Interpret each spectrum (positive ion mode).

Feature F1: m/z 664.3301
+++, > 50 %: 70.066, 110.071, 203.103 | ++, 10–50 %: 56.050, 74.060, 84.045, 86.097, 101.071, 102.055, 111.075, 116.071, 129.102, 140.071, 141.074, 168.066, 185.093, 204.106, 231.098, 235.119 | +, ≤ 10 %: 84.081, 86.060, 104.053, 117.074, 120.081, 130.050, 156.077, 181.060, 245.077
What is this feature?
Ion C28H47N7NaO10+, likely [M+Na]+ of C28H47N7O10; structure open. This ion alone may not settle the call. Observed at 3.8 min.
Annotated peaks: 56.050: C3H6N+ | 70.066: C4H8N+ | 74.060: C3H8NO+ | 84.045: C4H6NO+ | 84.081: C5H10N+ | 86.060: C4H8NO+ | 86.097: C5H12N+ | 101.071: C4H9N2O+ | 102.055: C4H8NO2+ | 110.071: C5H8N3+ | 116.071: C5H10NO2+ | 120.081: C8H10N+ | 129.102: C6H13N2O+ | 130.050: C5H8NO3+ | 140.071: C7H10NO2+ | 156.077: C6H10N3O2+ | 168.066: C8H10NO3+ | 185.093: C8H13N2O3+ | 235.119: C11H15N4O2+

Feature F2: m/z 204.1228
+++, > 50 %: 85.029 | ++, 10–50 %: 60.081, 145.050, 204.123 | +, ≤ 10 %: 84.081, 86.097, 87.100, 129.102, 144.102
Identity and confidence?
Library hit: Acetylcarnitine; C9H17NO4; [M+H]+; CC(=O)OC(CC(=O)[O-])C[N+](C)(C)C. Observed at 0.7 min.
Annotated peaks: 60.081: C3H10N+ protonated trimethylamine | 84.081: C5H10N+ | 85.029: C4H5O2+ acylcarnitine marker | 144.102: C7H14NO2+ loss of C2H4O2 | 145.050: C6H9O4+ loss of C3H9N | 204.123: precursor

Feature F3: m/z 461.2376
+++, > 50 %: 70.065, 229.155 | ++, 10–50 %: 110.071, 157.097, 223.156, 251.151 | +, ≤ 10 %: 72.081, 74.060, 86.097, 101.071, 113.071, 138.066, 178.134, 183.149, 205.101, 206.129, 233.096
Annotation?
Ion formula C21H34N4NaO6+; adduct and structure open. This ion alone may not settle the call. Observed at 3.9 min.
Annotated peaks: 70.065: C4H8N+ | 86.097: C5H12N+ | 110.071: C5H8N3+ | 157.097: C7H13N2O2+ | 178.134: C10H16N3+ | 205.101: C16H13+ | 223.156: C11H19N4O+ | 229.155: C11H21N2O3+ | 251.151: C12H19N4O2+

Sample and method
Organism or sample type: Bacteroides thetaiotaomicron
Acquired on: Q Exactive
Preparation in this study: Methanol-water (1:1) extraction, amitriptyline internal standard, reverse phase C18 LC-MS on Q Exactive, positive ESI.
Material: culture supernatant
Treatment: reference chemical mix
Dose: 50 uL
Strain: VPI-5482
Time: 6 h
Medium: diluted BHI
Method: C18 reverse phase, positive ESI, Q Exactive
Extract: methanol-water (1:1)
Setting: anaerobic
Project: Bacteroides thetaiotaomicron
Keywords: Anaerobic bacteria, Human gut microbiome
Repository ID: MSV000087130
